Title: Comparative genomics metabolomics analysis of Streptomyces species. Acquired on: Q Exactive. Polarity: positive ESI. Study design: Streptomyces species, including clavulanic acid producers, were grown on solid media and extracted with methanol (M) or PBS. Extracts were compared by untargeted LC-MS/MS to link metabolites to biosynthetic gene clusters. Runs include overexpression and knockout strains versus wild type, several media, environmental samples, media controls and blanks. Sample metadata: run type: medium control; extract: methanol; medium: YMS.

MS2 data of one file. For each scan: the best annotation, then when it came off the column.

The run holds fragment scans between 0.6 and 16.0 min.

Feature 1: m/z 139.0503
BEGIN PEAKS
81.0454 -- 4.1 <C4H5N2+>
82.0531 -- 2.7
83.0610 -- 13.3 <C4H7N2+>
93.0452 -- 13.6 <C5H5N2+>
96.0687 -- 6.0
97.0289 -- 5.1 <C5H5O2+>
97.0763 -- 2.8
109.0400 -- 7.1 <C5H5N2O+>
111.0557 -- 33.2 <C5H7N2O+>
116.9722 -- 5.3
121.0287 -- 2.6
121.0398 -- 3.2 <C6H5N2O+>
137.0346 -- 4.8
139.0500 -- 100.0 <C6H7N2O2+ precursor>
END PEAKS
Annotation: C6H7N2O2+; most likely C6H6N2O2 as [M+H]+. No structure assigned. RT 4.8 min.

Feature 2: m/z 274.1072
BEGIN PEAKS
91.0548 -- 100.0 <C7H7+>
120.0447 -- 10.3 <C7H6NO+>
132.0808 -- 14.4 <C9H10N+>
165.0699 -- 6.0 <C13H9+>
166.0499 -- 9.9 <C8H8NO3+>
183.0528 -- 5.9
195.0805 -- 6.8 <C14H11O+>
198.0914 -- 29.9 <C13H12NO+>
210.0915 -- 11.8 <C14H12NO+>
212.1070 -- 32.8 <C14H14NO+>
230.1177 -- 5.9 <C14H16NO2+>
244.0965 -- 8.6 <C14H14NO3+>
256.0968 -- 24.7 <C15H14NO3+>
274.1081 -- 10.6 <C15H16NO4+ precursor>
END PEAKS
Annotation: C15H16NO4+; most likely C15H15NO4 as [M+H]+. No structure assigned. RT 6.6 min.

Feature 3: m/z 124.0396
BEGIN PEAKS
80.0501 -- 1.5 <C5H6N+>
81.0535 -- 1.1
96.0448 -- 9.4 <C5H6NO+>
96.0812 -- 2.1
109.0286 -- 1.3
112.0396 -- 36.4
124.0395 -- 100.0 <C6H6NO2+ precursor>
END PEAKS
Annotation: The ion is C6H6NO2+. RT 5.2 min.
Ranked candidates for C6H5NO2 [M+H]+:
- 5-hydroxypyridine-2-carbaldehyde, O=Cc1ccc(O)cn1, p=0.05
- 3-hydroxypyridine-2-carbaldehyde, O=Cc1ncccc1O, p=0.04
- 4-oxo-1H-pyridine-2-carbaldehyde, O=Cc1cc(=O)cc[nH]1, p=0.04
- [1,3]dioxolo[4,5-b]pyridine, c1cnc2c(c1)OCO2, p=0.04
- none of these, p=0.83

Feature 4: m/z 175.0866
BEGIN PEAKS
84.9602 -- 2.7
91.0547 -- 3.4
109.0287 -- 5.9
118.0654 -- 63.5 <C8H8N+>
119.0858 -- 5.7 <C9H11+>
126.9552 -- 3.9
129.0699 -- 2.9
130.0653 -- 54.2 <C9H8N+>
133.0758 -- 3.6
144.9661 -- 4.5
156.0681 -- 4.1
157.0761 -- 100.0 <C10H9N2+>
158.0600 -- 29.7 <C10H8NO+>
175.0864 -- 51.6 <C10H11N2O+ precursor>
END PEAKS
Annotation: C10H11N2O+; most likely C10H10N2O as [M+H]+. No structure assigned. RT 5.1 min.
Ranked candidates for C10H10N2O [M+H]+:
- 2-amino-1-(1H-indol-3-yl)ethanone, NCC(=O)c1c[nH]c2ccccc12, p=0.33
- none of these, p=0.67

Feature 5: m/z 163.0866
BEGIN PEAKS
79.0548 -- 4.1 <C6H7+>
81.0705 -- 10.2 <C6H9+>
83.0861 -- 2.8
93.0704 -- 8.2 <C7H9+>
95.0860 -- 10.0 <C7H11+>
107.0859 -- 17.2 <C8H11+>
116.9665 -- 7.3
120.0559 -- 7.3
121.0593 -- 8.0
121.1015 -- 6.1
135.1170 -- 3.0
139.9820 -- 8.4
145.0760 -- 100.0 <C9H9N2+>
163.0865 -- 26.7 <C9H11N2O+ precursor>
END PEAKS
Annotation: C9H11N2O+; most likely C9H10N2O as [M+H]+. No structure assigned. RT 6.1 min.

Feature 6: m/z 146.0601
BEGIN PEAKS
72.9379 -- 2.4
81.0341 -- 1.9 <C5H5O+>
90.9482 -- 2.9
91.0548 -- 15.2 <C7H7+>
100.0478 -- 2.3
100.0761 -- 2.6
108.9585 -- 2.2
117.0577 -- 7.1 <C8H7N+•>
118.0654 -- 24.1 <C8H8N+>
118.9676 -- 11.7
119.9754 -- 2.3
128.0192 -- 2.0
128.0499 -- 5.0 <C9H6N+>
146.0601 -- 100.0 <C9H8NO+ precursor>
END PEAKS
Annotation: The ion is C9H8NO+. RT 5.5 min.

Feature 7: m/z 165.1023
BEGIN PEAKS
70.0659 -- 2.0 <C4H8N+>
108.0812 -- 3.9 <C7H10N+>
119.0859 -- 1.0
120.0810 -- 1.0
122.0967 -- 1.5 <C8H12N+>
123.0444 -- 1.0
123.0554 -- 2.5 <C6H7N2O+>
123.0919 -- 6.7 <C7H11N2+>
134.0966 -- 3.2
137.0710 -- 1.1 <C7H9N2O+>
141.9789 -- 1.5
147.0551 -- 5.8
147.0917 -- 26.0 <C9H11N2+>
165.1024 -- 100.0 <C9H13N2O+ precursor>
END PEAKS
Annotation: The ion is C9H13N2O+. RT 4.6 min.

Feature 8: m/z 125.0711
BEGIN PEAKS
79.0549 -- 4.7
80.0502 -- 2.3
82.0657 -- 100.0 <C5H8N+>
97.0289 -- 4.0
97.0652 -- 4.0
107.0496 -- 2.2
107.0606 -- 4.9 <C6H7N2+>
108.0448 -- 6.7 <C6H6NO+>
113.0432 -- 3.2
125.0712 -- 29.0 <C6H9N2O+ precursor>
END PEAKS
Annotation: The ion is C6H9N2O+. RT 4.6 min.

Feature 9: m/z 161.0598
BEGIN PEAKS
79.0549 -- 20.3 <C6H7+>
91.0547 -- 31.9 <C7H7+>
95.0496 -- 5.4 <C6H7O+>
103.0547 -- 15.7 <C8H7+>
105.0703 -- 88.8 <C8H9+>
115.0545 -- 100.0 <C9H7+>
116.0625 -- 6.6
117.0701 -- 23.5 <C9H9+>
119.0491 -- 6.1 <C8H7O+>
119.0858 -- 12.1
133.0650 -- 48.9 <C9H9O+>
133.1010 -- 6.3
143.0495 -- 6.9 <C10H7O+>
161.0595 -- 45.2 <C10H9O2+ precursor>
END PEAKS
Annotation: C10H9O2+; most likely C10H8O2 as [M+H]+. No structure assigned. RT 6.9 min.

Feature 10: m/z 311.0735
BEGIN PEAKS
149.0210 -- 51.1 <C6H6NaO3+>
149.1077 -- 1.3
185.0422 -- 31.9 <C6H10NaO5+>
311.0736 -- 100.0 <C12H16NaO8+ precursor>
END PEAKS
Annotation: The ion is C12H16NaO8+. RT 5.7 min.
Ranked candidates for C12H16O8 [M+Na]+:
- Glucosylisomaltol, CC(=O)c1occc1OC1OC(CO)C(O)C(O)C1O, p=0.13
- Cc1occc(=O)c1OC1OC(CO)C(O)C(O)C1O, p=0.05
- 4-(beta-d-glucopyranosyloxy)-6-methyl-2h-pyran-2-one, Cc1cc(OC2OC(CO)C(O)C(O)C2O)cc(=O)o1, p=0.04
- none of these, p=0.78

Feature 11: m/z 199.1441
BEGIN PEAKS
70.0658 -- 79.3 <C4H8N+>
97.0763 -- 6.6 <C5H9N2+>
100.0761 -- 18.0 <C5H10NO+>
121.0759 -- 6.6 <C7H9N2+>
125.0711 -- 42.1 <C6H9N2O+>
135.0916 -- 13.5 <C8H11N2+>
139.0865 -- 13.1 <C7H11N2O+>
151.0866 -- 22.7 <C8H11N2O+>
153.0546 -- 12.3
153.1021 -- 100.0 <C8H13N2O+>
163.0863 -- 19.8
181.0495 -- 6.6
181.0970 -- 68.8
199.1432 -- 9.8 <C10H19N2O2+ precursor>
END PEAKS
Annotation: The ion is C10H19N2O2+. RT 4.5 min.

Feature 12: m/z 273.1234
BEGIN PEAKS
84.9603 -- 2.5
110.0603 -- 8.5 <C6H8NO+>
123.0793 -- 3.5
128.0709 -- 15.6 <C6H10NO2+>
160.0761 -- 8.5 <C10H10NO+>
187.0867 -- 55.6 <C11H11N2O+>
227.1172 -- 5.5
255.0831 -- 3.5
255.1115 -- 4.5
273.1232 -- 100.0 <C15H17N2O3+ precursor>
END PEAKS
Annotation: The ion is C15H17N2O3+. RT 5.8 min.

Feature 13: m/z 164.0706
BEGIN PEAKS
103.0546 -- 6.1 <C8H7+>
108.0448 -- 2.4
110.0604 -- 2.5
120.0811 -- 100.0 <C8H10N+>
121.0652 -- 5.9 <C8H9O+>
122.0366 -- 5.4
123.0919 -- 5.3
131.0414 -- 12.6
138.0551 -- 3.3
139.0870 -- 4.5
142.9670 -- 8.1
148.0762 -- 8.6
END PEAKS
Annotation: The ion is C9H10NO2+. RT 5.6 min.

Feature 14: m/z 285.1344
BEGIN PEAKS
82.0531 -- 12.2
83.0609 -- 10.5 <C4H7N2+>
86.0064 -- 3.9
110.0716 -- 89.8 <C5H8N3+>
112.0398 -- 11.4 <C5H6NO2+>
120.0810 -- 28.4 <C8H10N+>
132.0113 -- 4.9
166.0610 -- 12.6 <C7H8N3O2+>
174.0217 -- 10.4
212.1183 -- 29.8 <C13H14N3+>
257.1393 -- 15.0 <C14H17N4O+>
268.1080 -- 7.9 <C15H14N3O2+>
275.0916 -- 4.2
285.1347 -- 100.0 <C15H17N4O2+ precursor>
END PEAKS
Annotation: C15H17N4O2+; most likely C15H16N4O2 as [M+H]+. No structure assigned. RT 5.8 min.
Ranked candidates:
- CYCLO(-HIS-PHE), O=C1NC(Cc2cnc[nH]2)C(=O)NC1Cc1ccccc1 as [M+H]+, p=0.41
- Phe-his, NC(Cc1ccccc1)C(=O)NC(Cc1cnc[nH]1)C(=O)O as [M+H-H2O]+, p=0.09
- none of these, p=0.50

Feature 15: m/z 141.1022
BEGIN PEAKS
70.0658 -- 100.0 <C4H8N+>
75.1004 -- 14.4
81.0341 -- 16.6 <C5H5O+>
95.0497 -- 12.6 <C6H7O+>
95.0860 -- 26.3
96.0816 -- 48.0 <C6H10N+>
96.0896 -- 19.7
98.0605 -- 37.3 <C5H8NO+>
99.0561 -- 13.4 <C4H7N2O+>
113.0713 -- 95.5 <C5H9N2O+>
116.9724 -- 55.9
117.9666 -- 14.1
123.0559 -- 22.5
141.1027 -- 28.7 <C7H13N2O+ precursor>
END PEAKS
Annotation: The ion is C7H13N2O+. RT 5.2 min.

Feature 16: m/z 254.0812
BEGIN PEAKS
79.0184 -- 10.4 <C5H3O+>
124.0758 -- 12.4
130.0653 -- 12.4 <C9H8N+>
158.0601 -- 48.0 <C10H8NO+>
176.0708 -- 30.9
183.0678 -- 15.6 <C12H9NO+•>
188.0708 -- 21.9 <C11H10NO2+>
198.0912 -- 19.8 <C13H12NO+>
206.0812 -- 25.1
210.0917 -- 19.3 <C14H12NO+>
211.0626 -- 16.0 <C13H9NO2+•>
226.0862 -- 91.5 <C14H12NO2+>
236.0919 -- 21.4
254.0808 -- 100.0 <C15H12NO3+ precursor>
END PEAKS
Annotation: The ion is C15H12NO3+. RT 6.3 min.

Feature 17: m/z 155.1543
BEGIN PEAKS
70.0658 -- 5.1 <C4H8N+>
72.9378 -- 7.3
73.0767 -- 40.1 <C3H9N2+>
81.0705 -- 3.6 <C6H9+>
83.0862 -- 5.2 <C6H11+>
90.9482 -- 4.7
95.0497 -- 3.2
99.0265 -- 2.1
109.0652 -- 4.1
110.1049 -- 2.0
113.9640 -- 9.4
127.0866 -- 5.0
131.9743 -- 8.3
155.1542 -- 100.0 <C9H19N2+ precursor>
END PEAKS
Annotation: The ion is C9H19N2+. Class: Organonitrogen compounds. RT 6.5 min.

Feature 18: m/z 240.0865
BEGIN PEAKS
84.0450 -- 3.1
86.0606 -- 5.1 <C4H8NO+>
96.0448 -- 5.3 <C5H6NO+>
98.0607 -- 5.6 <C5H8NO+>
114.0554 -- 5.9 <C5H8NO2+>
134.0604 -- 3.3
148.0757 -- 5.0 <C9H10NO+>
155.0315 -- 8.6
166.0860 -- 8.4 <C9H12NO2+>
176.0708 -- 3.0
194.0819 -- 3.5
212.0917 -- 100.0 <C10H14NO4+>
222.0761 -- 3.1
240.0869 -- 72.5 <C11H14NO5+ precursor>
END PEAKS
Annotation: C11H14NO5+; most likely C11H13NO5 as [M+H]+. No structure assigned. RT 5.3 min.

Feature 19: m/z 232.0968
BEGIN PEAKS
91.0546 -- 2.7
96.0450 -- 3.2
119.0495 -- 5.7 <C8H7O+>
120.0446 -- 8.8 <C7H6NO+>
133.0650 -- 2.2
159.0802 -- 2.3
168.0809 -- 3.8
169.0646 -- 4.8 <C12H9O+>
186.0912 -- 31.7 <C12H12NO+>
196.0757 -- 19.5 <C13H10NO+>
197.0595 -- 3.2
199.0628 -- 10.9 <C12H9NO2+•>
214.0861 -- 100.0 <C13H12NO2+>
232.0962 -- 51.9 <C13H14NO3+ precursor>
END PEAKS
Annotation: C13H14NO3+; most likely C13H13NO3 as [M+H]+. No structure assigned. RT 6.0 min.

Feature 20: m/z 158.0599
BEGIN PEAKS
70.0658 -- 2.7
86.0606 -- 1.9
96.0449 -- 2.4
97.0081 -- 6.2
98.0604 -- 6.8
106.9923 -- 2.6
110.0605 -- 2.4
112.0759 -- 6.2
112.1123 -- 1.4
116.9664 -- 1.4
125.0027 -- 10.7
130.0653 -- 51.3 <C9H8N+>
140.0706 -- 7.6
158.0602 -- 100.0 <C10H8NO+ precursor>
END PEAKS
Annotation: The ion is C10H8NO+. Another ion of the same compound would help confirm this. RT 6.0 min.

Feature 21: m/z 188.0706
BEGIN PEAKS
115.0546 -- 10.1 <C9H7+>
117.0576 -- 10.1 <C8H7N+•>
118.0657 -- 3.9 <C8H8N+>
128.0708 -- 14.8
130.0651 -- 5.3 <C9H8N+>
132.0810 -- 19.0 <C9H10N+>
133.0520 -- 9.1 <C8H7NO+•>
142.0649 -- 7.8 <C10H8N+>
146.0611 -- 4.1 <C9H8NO+>
159.0679 -- 62.5 <C10H9NO+•>
160.0757 -- 56.5 <C10H10NO+>
170.0600 -- 28.0 <C11H8NO+>
170.0817 -- 6.8
188.0702 -- 100.0 <C11H10NO2+ precursor>
END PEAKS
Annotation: The ion is C11H10NO2+. RT 5.9 min.

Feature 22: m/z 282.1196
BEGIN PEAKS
109.0764 -- 7.2 <C6H9N2+>
122.0602 -- 2.4
130.0652 -- 5.7 <C9H8N+>
136.0620 -- 3.2
150.0775 -- 100.0 <C6H8N5+>
151.0822 -- 34.2
152.0568 -- 89.0 <C5H6N5O+>
152.0862 -- 12.3
168.0123 -- 2.2
176.0707 -- 4.9
254.1292 -- 2.4
266.1019 -- 2.1
END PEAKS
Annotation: The ion is C11H16N5O4+. RT 6.1 min.

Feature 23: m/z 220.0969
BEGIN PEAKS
90.0555 -- 4.3 <C3H8NO2+>
126.0552 -- 2.6
129.0700 -- 3.3 <C10H9+>
131.0729 -- 3.9
132.0809 -- 2.2
136.0394 -- 30.2 <C7H6NO2+>
136.0616 -- 6.2
146.0600 -- 2.7
146.0963 -- 5.6 <C10H12N+>
159.0679 -- 4.6
160.0756 -- 3.9 <C10H10NO+>
174.0914 -- 37.7 <C11H12NO+>
202.0862 -- 68.3 <C12H12NO2+>
220.0969 -- 100.0 <C12H14NO3+ precursor>
END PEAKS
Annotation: The ion is C12H14NO3+. RT 6.9 min.

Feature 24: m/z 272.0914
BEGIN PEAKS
79.0184 -- 3.1
110.0605 -- 4.9 <C6H8NO+>
130.0656 -- 2.8
158.0605 -- 11.7 <C10H8NO+>
176.0708 -- 9.9 <C10H10NO2+>
183.0682 -- 5.1
184.0761 -- 2.4
198.0913 -- 10.3 <C13H12NO+>
210.0911 -- 10.9 <C14H12NO+>
211.0630 -- 6.7
212.0714 -- 3.1
226.0863 -- 46.2 <C14H12NO2+>
254.0809 -- 100.0 <C15H12NO3+>
272.0886 -- 11.3
END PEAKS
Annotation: C15H14NO4+; most likely C15H13NO4 as [M+H]+. No structure assigned. RT 6.1 min.

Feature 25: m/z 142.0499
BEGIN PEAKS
72.9378 -- 6.2
73.0291 -- 5.2 <C3H5O2+>
82.0293 -- 6.3 <C4H4NO+>
96.0448 -- 43.3 <C5H6NO+>
96.0812 -- 10.5
100.0397 -- 100.0 <C4H6NO2+>
112.0760 -- 3.9
113.9639 -- 8.0
114.0552 -- 33.0 <C5H8NO2+>
114.0916 -- 3.9
124.0394 -- 10.7 <C6H6NO2+>
124.0758 -- 9.1
131.9742 -- 7.0
142.0498 -- 18.4 <C6H8NO3+ precursor>
END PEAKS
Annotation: The ion is C6H8NO3+. RT 5.9 min.

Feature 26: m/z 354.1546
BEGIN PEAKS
76.9639 -- 0.9
97.0289 -- 3.2 <C5H5O2+>
107.0501 -- 1.2
121.0648 -- 0.9
160.0759 -- 1.7 <C10H10NO+>
174.0912 -- 2.2 <C11H12NO+>
175.8997 -- 0.9
178.0862 -- 8.9 <C10H12NO2+>
192.1018 -- 18.5 <C11H14NO2+>
204.1020 -- 2.1 <C12H14NO2+>
218.1178 -- 5.0 <C13H16NO2+>
322.1283 -- 15.7 <C16H20NO6+>
336.1440 -- 37.6 <C17H22NO6+>
354.1546 -- 100.0 <C17H24NO7+ precursor>
END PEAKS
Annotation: The ion is C17H24NO7+. RT 4.4 min.
